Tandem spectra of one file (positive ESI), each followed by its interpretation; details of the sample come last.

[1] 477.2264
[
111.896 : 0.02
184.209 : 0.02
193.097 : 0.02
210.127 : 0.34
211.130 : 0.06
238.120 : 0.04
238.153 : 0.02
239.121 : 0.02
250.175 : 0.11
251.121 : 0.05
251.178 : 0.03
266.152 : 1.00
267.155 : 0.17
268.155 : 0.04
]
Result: Loperamide, CN(C)C(=O)C(CCN1CCC(O)(c2ccc(Cl)cc2)CC1)(c1ccccc1)c1ccccc1; C29H33ClN2O2, [M+H]+. No standard was run. Class: Benzene and substituted derivatives. Retention 277 s.
Chance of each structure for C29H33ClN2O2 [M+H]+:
Loperamide, CN(C)C(=O)C(CCN1CCC(O)(c2ccc(Cl)cc2)CC1)(c1ccccc1)c1ccccc1, p=0.96
something else, p=0.04
Peaks:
238.120 = C16H16NO+ (piece *C(C(=O)N(C)C)(c1ccccc1)c1ccccc1)
251.121 = C15H20ClO+
266.152 = C18H20NO+ (piece *CCC(C(=O)N(C)C)(c1ccccc1)c1ccccc1)

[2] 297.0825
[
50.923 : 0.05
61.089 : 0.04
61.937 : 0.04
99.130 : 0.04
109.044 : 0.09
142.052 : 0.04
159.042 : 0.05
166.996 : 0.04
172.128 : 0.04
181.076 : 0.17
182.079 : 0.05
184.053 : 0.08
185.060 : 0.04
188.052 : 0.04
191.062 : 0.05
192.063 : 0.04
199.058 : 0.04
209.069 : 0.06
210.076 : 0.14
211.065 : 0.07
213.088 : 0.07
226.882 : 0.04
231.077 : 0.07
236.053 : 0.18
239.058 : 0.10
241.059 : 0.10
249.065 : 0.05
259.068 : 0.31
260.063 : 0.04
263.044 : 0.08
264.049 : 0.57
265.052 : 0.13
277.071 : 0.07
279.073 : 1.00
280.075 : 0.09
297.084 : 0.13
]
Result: Flunixin, Cc1c(Nc2ncccc2C(=O)O)cccc1C(F)(F)F; C14H11F3N2O2, [M+H]+. No standard was run. Class: Benzene and substituted derivatives. Retention 279 s.
Chance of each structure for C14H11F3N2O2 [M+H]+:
Flunixin, Cc1c(Nc2ncccc2C(=O)O)cccc1C(F)(F)F, p=0.91
something else, p=0.09
Peaks:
199.058 = C10H9F2O2+ loss of C4H3FN2
209.069 = C13H9N2O+ loss of CH3F3O
213.088 = C12H12F3+ loss of C2N2O2
236.053 = C12H8F2NO2+ loss of C2H4FN
249.065 = C13H8F3N2+ loss of CH4O2
263.044 = C13H6F3N2O+ loss of CH6O
279.073 = C14H10F3N2O+ loss of H2O
297.084 = precursor

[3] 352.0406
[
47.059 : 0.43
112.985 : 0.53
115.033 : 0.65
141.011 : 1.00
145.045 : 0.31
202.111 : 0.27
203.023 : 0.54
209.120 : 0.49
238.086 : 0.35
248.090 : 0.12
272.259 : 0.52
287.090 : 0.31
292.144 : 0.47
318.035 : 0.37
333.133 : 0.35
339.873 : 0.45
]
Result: [M+H]+ of C14H13N3O4S2: Meloxicam, Cc1cnc(NC(=O)C2=C(O)c3ccccc3S(=O)(=O)N2C)s1, or an isomer much like it. Class: Benzothiazines. Retention 290 s.
Chance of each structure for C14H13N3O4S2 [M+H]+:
Meloxicam, Cc1cnc(NC(=O)C2=C(O)c3ccccc3S(=O)(=O)N2C)s1, p=0.56
COC1=C(C(=O)Nc2ncc(C)s2)NS(=O)(=O)c2ccccc21 (in silico), p=0.05
something else, p=0.39
Peaks:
115.033 = C4H7N2S+
141.011 = C5H5N2OS+
248.090 = C13H14NO4+

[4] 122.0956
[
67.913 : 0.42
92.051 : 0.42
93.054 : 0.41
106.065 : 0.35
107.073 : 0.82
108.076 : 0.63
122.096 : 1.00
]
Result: Likely formula C8H11N ([M+H]+, ion C8H12N+). Retention 434 s.
Peaks:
92.051 = C6H6N+ loss of C2H6
106.065 = C7H8N+ loss of CH4
122.096 = precursor

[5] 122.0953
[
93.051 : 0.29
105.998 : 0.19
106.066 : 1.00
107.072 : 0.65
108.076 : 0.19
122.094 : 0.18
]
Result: Likely formula C8H11N ([M+H]+, ion C8H12N+). Retention 489 s.
Chance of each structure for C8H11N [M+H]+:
N,N-Dimethylaniline, CN(C)c1ccccc1, p=0.49
something else, p=0.51
Peaks:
106.066 = C7H8N+ loss of CH4

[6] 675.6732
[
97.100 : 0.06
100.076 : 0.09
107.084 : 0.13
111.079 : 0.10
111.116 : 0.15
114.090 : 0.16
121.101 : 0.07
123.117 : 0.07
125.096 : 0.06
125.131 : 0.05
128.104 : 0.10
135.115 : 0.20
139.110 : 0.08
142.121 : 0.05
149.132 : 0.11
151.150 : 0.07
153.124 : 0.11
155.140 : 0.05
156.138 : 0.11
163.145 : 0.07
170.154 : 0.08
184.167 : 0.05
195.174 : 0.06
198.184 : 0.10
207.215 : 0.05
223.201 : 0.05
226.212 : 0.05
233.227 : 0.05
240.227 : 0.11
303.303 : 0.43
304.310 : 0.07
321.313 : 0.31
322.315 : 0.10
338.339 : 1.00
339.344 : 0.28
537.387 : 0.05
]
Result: Ion formula C44H87N2O2+; adduct and structure open. Class: Fatty Acyls. Retention 496 s.
Peaks:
97.100 = C7H13+
100.076 = C5H10NO+
107.084 = C8H11+
111.079 = C7H11O+
111.116 = C8H15+
114.090 = C6H12NO+
121.101 = C9H13+
123.117 = C9H15+
125.096 = C8H13O+
125.131 = C9H17+
135.115 = C10H15+
139.110 = C9H15O+
142.121 = C8H16NO+
149.132 = C11H17+
151.150 = C11H19+
156.138 = C9H18NO+
163.145 = C7H19N2O2+
170.154 = C10H20NO+
195.174 = C13H23O+
198.184 = C12H24NO+
233.227 = C17H29+
321.313 = C22H41O+
338.339 = C22H44NO+

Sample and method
Mass spectrometer: maXis
Run details: dose: 10 µM; run type: standard; extract: methanol
Study: NIH Pharmacologically Active Library
